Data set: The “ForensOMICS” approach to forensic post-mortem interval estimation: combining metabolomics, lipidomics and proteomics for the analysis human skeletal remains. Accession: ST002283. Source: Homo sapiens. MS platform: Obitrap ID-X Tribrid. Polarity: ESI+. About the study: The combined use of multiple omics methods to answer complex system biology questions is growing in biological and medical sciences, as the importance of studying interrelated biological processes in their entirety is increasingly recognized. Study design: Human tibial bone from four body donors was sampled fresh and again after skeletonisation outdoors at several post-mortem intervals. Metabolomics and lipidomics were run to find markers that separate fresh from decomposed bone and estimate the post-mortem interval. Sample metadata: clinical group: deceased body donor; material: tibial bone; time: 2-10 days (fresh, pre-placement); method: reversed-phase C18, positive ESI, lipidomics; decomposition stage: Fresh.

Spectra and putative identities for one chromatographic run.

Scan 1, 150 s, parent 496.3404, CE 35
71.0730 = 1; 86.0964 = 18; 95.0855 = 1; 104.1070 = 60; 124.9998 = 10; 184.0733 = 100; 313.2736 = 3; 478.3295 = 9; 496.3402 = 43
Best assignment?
Level 3: LPC 16:0 | C24H50NO7P | [M+H]+.
Peak assignments: m/z 496.3402 C24H51NO7P+ precursor; m/z 478.3295 C24H49NO6P+; m/z 184.0733 C5H15NO4P+; m/z 124.9998 C2H6O4P+; m/z 104.1070 C5H14NO+; m/z 86.0964 C5H12N+

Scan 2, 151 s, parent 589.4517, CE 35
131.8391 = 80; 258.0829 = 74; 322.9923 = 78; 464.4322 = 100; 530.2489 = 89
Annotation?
No confident match or formula.

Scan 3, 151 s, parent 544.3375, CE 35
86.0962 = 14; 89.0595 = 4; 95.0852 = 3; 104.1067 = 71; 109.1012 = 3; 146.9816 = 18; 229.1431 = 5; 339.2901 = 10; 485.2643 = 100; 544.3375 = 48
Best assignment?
[M+Na]+ of LPC 18:1, C26H52NO7P; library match, given at the level the spectrum supports. (lysophosphatidylcholine).
Peak assignments: m/z 544.3375 C26H52NNaO7P+ precursor; m/z 485.2643 C23H43NaO7P+; m/z 339.2901 C21H39O3+; m/z 146.9816 C2H5NaO4P+; m/z 109.1012 C8H13+; m/z 104.1067 C5H14NO+; m/z 95.0852 C7H11+; m/z 86.0962 C5H12N+

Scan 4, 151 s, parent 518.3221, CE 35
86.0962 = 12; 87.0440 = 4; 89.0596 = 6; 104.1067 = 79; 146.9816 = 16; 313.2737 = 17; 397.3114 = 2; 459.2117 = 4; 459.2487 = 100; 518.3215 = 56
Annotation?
[M+Na]+ of LPC 16:0, C24H50NO7P; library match, given at the level the spectrum supports. Belongs to lysophosphatidylcholine.
Peak assignments: m/z 518.3215 C24H50NNaO7P+ precursor; m/z 459.2487 C21H41NaO7P+; m/z 313.2737 C19H37O3+; m/z 146.9816 C2H5NaO4P+; m/z 104.1067 C5H14NO+; m/z 86.0962 C5H12N+

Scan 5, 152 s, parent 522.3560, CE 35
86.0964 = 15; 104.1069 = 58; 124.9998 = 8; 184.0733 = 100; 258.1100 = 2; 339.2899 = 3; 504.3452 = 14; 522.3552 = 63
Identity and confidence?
Lipid: LPC 18:1 (C26H52NO7P, [M+H]+). The chain is known only by its carbons and double bonds.
Peak assignments: m/z 522.3552 C26H53NO7P+ precursor; m/z 504.3452 C26H51NO6P+; m/z 184.0733 C5H15NO4P+; m/z 124.9998 C2H6O4P+; m/z 104.1069 C5H14NO+; m/z 86.0964 C5H12N+

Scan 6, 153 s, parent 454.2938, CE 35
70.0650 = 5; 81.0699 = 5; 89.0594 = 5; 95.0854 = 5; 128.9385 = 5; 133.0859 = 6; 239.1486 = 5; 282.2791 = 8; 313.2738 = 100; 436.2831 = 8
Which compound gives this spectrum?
Level 3: LPE 16:0 | C21H44NO7P | [M+H]+. The spectrum gives chain length, not branching or attachment site.
Peak assignments: m/z 436.2831 C21H43NO6P+; m/z 313.2738 C19H37O3+; m/z 282.2791 C18H36NO+; m/z 95.0854 C7H11+; m/z 89.0594 C4H9O2+; m/z 81.0699 C6H9+; m/z 70.0650 C4H8N+

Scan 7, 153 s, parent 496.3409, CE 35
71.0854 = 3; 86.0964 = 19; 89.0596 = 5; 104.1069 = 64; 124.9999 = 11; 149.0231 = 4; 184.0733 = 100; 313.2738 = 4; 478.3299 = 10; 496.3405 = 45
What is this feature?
Lipid: LPC 16:0 (C24H50NO7P, [M+H]+).
Peak assignments: m/z 496.3405 C24H51NO7P+ precursor; m/z 478.3299 C24H49NO6P+; m/z 184.0733 C5H15NO4P+; m/z 149.0231 C8H5O3+; m/z 124.9999 C2H6O4P+; m/z 104.1069 C5H14NO+; m/z 86.0964 C5H12N+

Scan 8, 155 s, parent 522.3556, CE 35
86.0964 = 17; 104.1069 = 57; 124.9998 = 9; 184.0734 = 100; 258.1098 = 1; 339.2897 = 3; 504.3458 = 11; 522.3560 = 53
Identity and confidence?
LPC 18:1, C26H52NO7P, [M+H]+; lysophosphatidylcholine by its class-specific fragments.
Peak assignments: m/z 522.3560 C26H53NO7P+ precursor; m/z 504.3458 C26H51NO6P+; m/z 184.0734 C5H15NO4P+; m/z 124.9998 C2H6O4P+; m/z 104.1069 C5H14NO+; m/z 86.0964 C5H12N+

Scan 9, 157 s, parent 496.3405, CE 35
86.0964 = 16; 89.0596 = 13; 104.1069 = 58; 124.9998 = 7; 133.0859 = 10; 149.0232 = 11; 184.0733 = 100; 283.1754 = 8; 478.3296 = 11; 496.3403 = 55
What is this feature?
C24H50NO7P, [M+H]+: LPC 16:0 or an isomer (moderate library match). Compound class: lysophosphatidylcholine.
Peak assignments: m/z 496.3403 C24H51NO7P+ precursor; m/z 478.3296 C24H49NO6P+; m/z 184.0733 C5H15NO4P+; m/z 124.9998 C2H6O4P+; m/z 104.1069 C5H14NO+; m/z 86.0964 C5H12N+

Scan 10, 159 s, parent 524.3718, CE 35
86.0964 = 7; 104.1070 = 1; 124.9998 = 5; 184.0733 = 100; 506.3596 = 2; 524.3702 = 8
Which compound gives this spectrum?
The ion is C26H55NO7P+. Class: Glycerophospholipids. Estimated probability 1.00.
Peak assignments: m/z 524.3702 C26H55NO7P+ precursor; m/z 184.0733 C5H15NO4P+; m/z 124.9998 C2H6O4P+; m/z 86.0964 C5H12N+

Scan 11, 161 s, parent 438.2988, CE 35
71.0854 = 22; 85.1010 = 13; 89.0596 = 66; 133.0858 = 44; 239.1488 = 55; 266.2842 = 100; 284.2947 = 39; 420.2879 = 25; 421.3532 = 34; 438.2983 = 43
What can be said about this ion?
Tentative: LPE O-16:1 (C21H44NO6P, [M+H]+). Double-bond position and branching are not determined. (ether lysophosphatidylethanolamine).
Peak assignments: m/z 438.2983 C21H45NO6P+ precursor; m/z 284.2947 C18H38NO+; m/z 266.2842 C18H36N+; m/z 85.1010 C6H13+

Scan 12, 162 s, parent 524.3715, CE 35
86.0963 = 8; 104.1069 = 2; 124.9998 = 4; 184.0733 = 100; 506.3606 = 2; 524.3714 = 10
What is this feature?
The ion is C26H55NO7P+. Class: Glycerophospholipids. Estimated probability 1.00.
Peak assignments: m/z 524.3714 C26H55NO7P+ precursor; m/z 184.0733 C5H15NO4P+; m/z 124.9998 C2H6O4P+; m/z 86.0963 C5H12N+

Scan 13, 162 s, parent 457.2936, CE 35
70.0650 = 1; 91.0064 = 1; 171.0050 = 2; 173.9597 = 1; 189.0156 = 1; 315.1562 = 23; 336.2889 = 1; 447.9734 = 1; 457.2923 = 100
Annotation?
Likely formula C26H42O5 ([M+Na]+, ion C26H42NaO5+). Estimated probability 0.93.
Chance of each structure for C26H42O5 [M+Na]+: CCCCCCCCCOC(=O)c1ccccc1C(=O)OCC(CCCC)CCOC 11%; CCCCCCCCCOC(=O)c1ccccc1C(=O)OCCCCCCCCCO (in silico) 7%; other 82%
Peak assignments: m/z 457.2923 C26H42NaO5+ precursor; m/z 315.1562 C17H24NaO4+; m/z 189.0156 C8H6NaO4+

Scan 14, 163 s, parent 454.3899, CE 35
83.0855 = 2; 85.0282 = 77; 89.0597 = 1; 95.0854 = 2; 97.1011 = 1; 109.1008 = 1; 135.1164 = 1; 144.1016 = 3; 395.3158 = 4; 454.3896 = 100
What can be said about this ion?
acylcarnitine; CAR 20:1; C27H51NO4; [M+H]+.
Peak assignments: m/z 454.3896 C27H52NO4+ precursor; m/z 395.3158 C24H43O4+; m/z 85.0282 C4H5O2+

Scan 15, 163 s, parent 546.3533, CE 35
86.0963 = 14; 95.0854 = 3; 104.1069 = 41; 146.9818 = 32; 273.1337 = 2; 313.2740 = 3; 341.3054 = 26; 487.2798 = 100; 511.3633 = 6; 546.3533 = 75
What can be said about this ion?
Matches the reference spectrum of LPC 18:0: C26H54NO7P, ion [M+Na]+. Compound class: lysophosphatidylcholine.
Peak assignments: m/z 546.3533 C26H54NNaO7P+ precursor; m/z 487.2798 C23H45NaO7P+; m/z 341.3054 C21H41O3+; m/z 146.9818 C2H5NaO4P+; m/z 104.1069 C5H14NO+; m/z 95.0854 C7H11+; m/z 86.0963 C5H12N+

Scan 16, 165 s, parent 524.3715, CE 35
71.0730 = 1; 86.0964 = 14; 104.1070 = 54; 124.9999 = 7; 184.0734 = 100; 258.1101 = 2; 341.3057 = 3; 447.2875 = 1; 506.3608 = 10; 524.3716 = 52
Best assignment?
LPC 18:0, C26H54NO7P, [M+H]+; lysophosphatidylcholine by its class-specific fragments.
Peak assignments: m/z 524.3716 C26H55NO7P+ precursor; m/z 506.3608 C26H53NO6P+; m/z 184.0734 C5H15NO4P+; m/z 124.9999 C2H6O4P+; m/z 104.1070 C5H14NO+; m/z 86.0964 C5H12N+

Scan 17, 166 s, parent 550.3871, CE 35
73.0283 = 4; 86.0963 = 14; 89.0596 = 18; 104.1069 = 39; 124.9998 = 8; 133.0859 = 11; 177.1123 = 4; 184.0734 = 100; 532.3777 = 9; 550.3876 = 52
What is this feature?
The ion is C28H57NO7P+. Class: Glycerophospholipids. Estimated probability 1.00.
Peak assignments: m/z 550.3876 C28H57NO7P+ precursor; m/z 532.3777 C28H55NO6P+; m/z 184.0734 C5H15NO4P+; m/z 124.9998 C2H6O4P+; m/z 104.1069 C5H14NO+; m/z 86.0963 C5H12N+

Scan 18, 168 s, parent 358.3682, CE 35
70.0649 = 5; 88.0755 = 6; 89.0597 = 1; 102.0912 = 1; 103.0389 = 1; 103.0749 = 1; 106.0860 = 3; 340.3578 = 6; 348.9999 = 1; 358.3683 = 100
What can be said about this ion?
The ion is C22H48NO2+. Estimated probability 1.00.
Peak assignments: m/z 358.3683 C22H48NO2+ precursor; m/z 340.3578 C22H46NO+; m/z 103.0749 C5H11O2+

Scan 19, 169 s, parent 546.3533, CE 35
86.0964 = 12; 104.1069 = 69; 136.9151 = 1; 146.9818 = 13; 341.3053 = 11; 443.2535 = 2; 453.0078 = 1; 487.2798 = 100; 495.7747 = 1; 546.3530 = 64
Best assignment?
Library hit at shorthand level: LPC 18:0 | C26H54NO7P | [M+Na]+. Belongs to lysophosphatidylcholine.
Peak assignments: m/z 546.3530 C26H54NNaO7P+ precursor; m/z 487.2798 C23H45NaO7P+; m/z 443.2535 C21H41NaO6P+; m/z 341.3053 C21H41O3+; m/z 146.9818 C2H5NaO4P+; m/z 104.1069 C5H14NO+; m/z 86.0964 C5H12N+

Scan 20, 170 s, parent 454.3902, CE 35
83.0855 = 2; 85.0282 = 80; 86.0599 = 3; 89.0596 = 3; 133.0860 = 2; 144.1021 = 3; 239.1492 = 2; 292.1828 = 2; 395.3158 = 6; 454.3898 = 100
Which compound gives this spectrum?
CAR 20:1, C27H51NO4, [M+H]+; acylcarnitine by its class-specific fragments. The chain is known only by its carbons and double bonds.
Peak assignments: m/z 454.3898 C27H52NO4+ precursor; m/z 395.3158 C24H43O4+; m/z 144.1021 C7H14NO2+; m/z 86.0599 C4H8NO+; m/z 85.0282 C4H5O2+

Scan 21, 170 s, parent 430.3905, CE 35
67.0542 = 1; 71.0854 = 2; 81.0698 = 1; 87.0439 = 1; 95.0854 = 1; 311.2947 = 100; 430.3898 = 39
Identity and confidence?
The ion is C25H52NO4+. Class: Fatty Acyls. Estimated probability 0.93.
Chance of each structure for C25H52NO4 [M]+: bis(2-hydroxyethyl)-methyl-(2-octadecanoyloxyethyl)azanium, CCCCCCCCCCCCCCCCCC(=O)OCC[N+](C)(CCO)CCO 36%; other 64%
Peak assignments: m/z 430.3898 C25H52NO4+ precursor; m/z 311.2947 C20H39O2+

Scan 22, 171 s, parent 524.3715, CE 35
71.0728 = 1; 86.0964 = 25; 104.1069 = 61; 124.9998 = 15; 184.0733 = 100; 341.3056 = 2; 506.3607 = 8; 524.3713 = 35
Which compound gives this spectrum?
LPC 18:0, C26H54NO7P, [M+H]+; lysophosphatidylcholine by its class-specific fragments.
Peak assignments: m/z 524.3713 C26H55NO7P+ precursor; m/z 506.3607 C26H53NO6P+; m/z 184.0733 C5H15NO4P+; m/z 124.9998 C2H6O4P+; m/z 104.1069 C5H14NO+; m/z 86.0964 C5H12N+

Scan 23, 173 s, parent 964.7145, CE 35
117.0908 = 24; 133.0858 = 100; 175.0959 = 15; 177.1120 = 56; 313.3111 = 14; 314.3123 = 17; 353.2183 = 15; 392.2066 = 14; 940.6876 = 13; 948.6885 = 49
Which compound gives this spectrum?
Likely formula C48H98O17 ([M+NH4]+, ion C48H102NO17+). Class: Organooxygen compounds. Estimated probability 0.91.
Chance of each structure for C48H98O17 [M+NH4]+: CCCCCCCCCCCCCCCCOCCOCCOCCOCCOCCOCCOCCOCCOCCOCCOCCOCCOCCOCCOCCOCCO 49%; other 51%
Peak assignments: m/z 392.2066 C21H30NO6+; m/z 353.2183 C19H31NO5+•; m/z 313.3111 C20H41O2+; m/z 177.1120 C8H17O4+; m/z 175.0959 C8H15O4+; m/z 117.0908 C6H13O2+

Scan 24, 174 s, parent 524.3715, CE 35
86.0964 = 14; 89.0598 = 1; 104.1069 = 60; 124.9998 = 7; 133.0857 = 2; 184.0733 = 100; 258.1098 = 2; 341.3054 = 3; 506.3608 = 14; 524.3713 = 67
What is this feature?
lysophosphatidylcholine; LPC 18:0; C26H54NO7P; [M+H]+.
Peak assignments: m/z 524.3713 C26H55NO7P+ precursor; m/z 506.3608 C26H53NO6P+; m/z 184.0733 C5H15NO4P+; m/z 124.9998 C2H6O4P+; m/z 104.1069 C5H14NO+; m/z 86.0964 C5H12N+

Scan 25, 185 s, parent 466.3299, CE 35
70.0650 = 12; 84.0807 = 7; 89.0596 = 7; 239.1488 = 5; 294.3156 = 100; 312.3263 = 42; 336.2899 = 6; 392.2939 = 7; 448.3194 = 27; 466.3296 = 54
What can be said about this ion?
Likely formula C23H48NO6P ([M+H]+, ion C23H49NO6P+). Class: Glycerophospholipids. Estimated probability 0.93.
Peak assignments: m/z 466.3296 C23H49NO6P+ precursor; m/z 448.3194 C23H47NO5P+; m/z 336.2899 C21H38NO2+; m/z 312.3263 C20H42NO+; m/z 294.3156 C20H40N+; m/z 84.0807 C5H10N+; m/z 70.0650 C4H8N+

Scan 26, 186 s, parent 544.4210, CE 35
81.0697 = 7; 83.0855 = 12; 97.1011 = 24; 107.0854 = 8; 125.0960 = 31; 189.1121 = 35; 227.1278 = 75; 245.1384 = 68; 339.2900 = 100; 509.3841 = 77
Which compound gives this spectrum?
The ion is C30H58NO7+. Class: Glycerolipids. Estimated probability 1.00.
Peak assignments: m/z 509.3841 C30H53O6+; m/z 339.2900 C21H39O3+; m/z 245.1384 C12H21O5+; m/z 227.1278 C12H19O4+; m/z 189.1121 C9H17O4+; m/z 125.0960 C8H13O+; m/z 107.0854 C8H11+; m/z 97.1011 C7H13+; m/z 83.0855 C6H11+; m/z 81.0697 C6H9+

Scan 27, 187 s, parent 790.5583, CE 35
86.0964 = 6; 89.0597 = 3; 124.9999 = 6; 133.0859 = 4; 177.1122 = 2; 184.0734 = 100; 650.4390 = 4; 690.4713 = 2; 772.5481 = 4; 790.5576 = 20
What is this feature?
No confident match or formula.

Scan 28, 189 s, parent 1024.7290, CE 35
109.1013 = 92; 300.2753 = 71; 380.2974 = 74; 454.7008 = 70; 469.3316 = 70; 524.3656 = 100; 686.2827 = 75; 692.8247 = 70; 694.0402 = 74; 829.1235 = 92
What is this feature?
Not annotated.

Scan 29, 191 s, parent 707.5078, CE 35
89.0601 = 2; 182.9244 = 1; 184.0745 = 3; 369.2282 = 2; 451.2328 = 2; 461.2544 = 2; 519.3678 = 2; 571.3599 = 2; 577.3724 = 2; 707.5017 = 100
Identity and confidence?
Unassigned.

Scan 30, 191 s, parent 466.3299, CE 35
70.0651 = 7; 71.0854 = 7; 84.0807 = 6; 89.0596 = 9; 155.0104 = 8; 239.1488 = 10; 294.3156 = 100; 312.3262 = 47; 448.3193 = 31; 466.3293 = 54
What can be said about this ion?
Likely formula C23H48NO6P ([M+H]+, ion C23H49NO6P+). Class: Glycerophospholipids. Estimated probability 0.94.
Peak assignments: m/z 466.3293 C23H49NO6P+ precursor; m/z 448.3193 C23H47NO5P+; m/z 312.3262 C20H42NO+; m/z 294.3156 C20H40N+; m/z 155.0104 C3H8O5P+; m/z 84.0807 C5H10N+; m/z 71.0854 C5H11+; m/z 70.0651 C4H8N+

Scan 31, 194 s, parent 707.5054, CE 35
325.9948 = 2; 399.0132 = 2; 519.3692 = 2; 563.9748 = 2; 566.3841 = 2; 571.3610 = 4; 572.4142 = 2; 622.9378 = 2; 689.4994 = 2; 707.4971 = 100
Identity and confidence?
No confident match or formula.

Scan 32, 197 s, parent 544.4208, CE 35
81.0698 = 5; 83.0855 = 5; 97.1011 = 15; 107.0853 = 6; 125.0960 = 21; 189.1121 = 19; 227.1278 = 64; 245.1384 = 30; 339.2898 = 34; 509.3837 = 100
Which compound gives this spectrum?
The ion is C30H58NO7+. Class: Glycerolipids. Estimated probability 1.00.
Peak assignments: m/z 509.3837 C30H53O6+; m/z 339.2898 C21H39O3+; m/z 245.1384 C12H21O5+; m/z 227.1278 C12H19O4+; m/z 189.1121 C9H17O4+; m/z 125.0960 C8H13O+; m/z 107.0853 C8H11+; m/z 97.1011 C7H13+; m/z 83.0855 C6H11+; m/z 81.0698 C6H9+

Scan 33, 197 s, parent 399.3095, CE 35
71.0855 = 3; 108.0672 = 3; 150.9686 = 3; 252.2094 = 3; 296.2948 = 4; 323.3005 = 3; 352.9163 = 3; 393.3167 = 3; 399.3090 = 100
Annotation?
No annotation.

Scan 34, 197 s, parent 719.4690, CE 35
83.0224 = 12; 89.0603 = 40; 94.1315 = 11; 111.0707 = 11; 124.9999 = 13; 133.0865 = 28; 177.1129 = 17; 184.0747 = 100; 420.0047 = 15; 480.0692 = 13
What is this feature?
No annotation.

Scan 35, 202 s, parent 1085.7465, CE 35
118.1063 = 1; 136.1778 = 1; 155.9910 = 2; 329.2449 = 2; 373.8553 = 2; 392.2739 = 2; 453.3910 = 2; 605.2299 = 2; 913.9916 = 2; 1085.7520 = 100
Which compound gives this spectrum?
Unassigned.

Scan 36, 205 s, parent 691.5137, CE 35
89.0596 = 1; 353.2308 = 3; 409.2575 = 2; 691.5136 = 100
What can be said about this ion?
Likely formula C39H72O8 ([M+Na]+, ion C39H72NaO8+). Estimated probability 0.95.
Peak assignments: m/z 691.5136 C39H72NaO8+ precursor; m/z 409.2575 C23H37O6+

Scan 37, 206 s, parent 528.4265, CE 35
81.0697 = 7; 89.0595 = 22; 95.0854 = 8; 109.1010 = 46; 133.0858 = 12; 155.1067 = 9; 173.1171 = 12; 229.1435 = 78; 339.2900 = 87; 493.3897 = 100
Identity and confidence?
Likely formula C30H54O6 ([M+NH4]+, ion C30H58NO6+). Class: Glycerolipids. Estimated probability 0.98.
Peak assignments: m/z 493.3897 C30H53O5+; m/z 339.2900 C21H39O3+; m/z 229.1435 C12H21O4+; m/z 173.1171 C9H17O3+; m/z 155.1067 C9H15O2+; m/z 109.1010 C8H13+; m/z 95.0854 C7H11+; m/z 81.0697 C6H9+

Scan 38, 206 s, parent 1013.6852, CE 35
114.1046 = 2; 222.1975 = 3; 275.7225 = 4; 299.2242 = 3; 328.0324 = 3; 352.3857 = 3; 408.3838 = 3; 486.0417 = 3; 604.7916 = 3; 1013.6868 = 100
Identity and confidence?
Unknown.
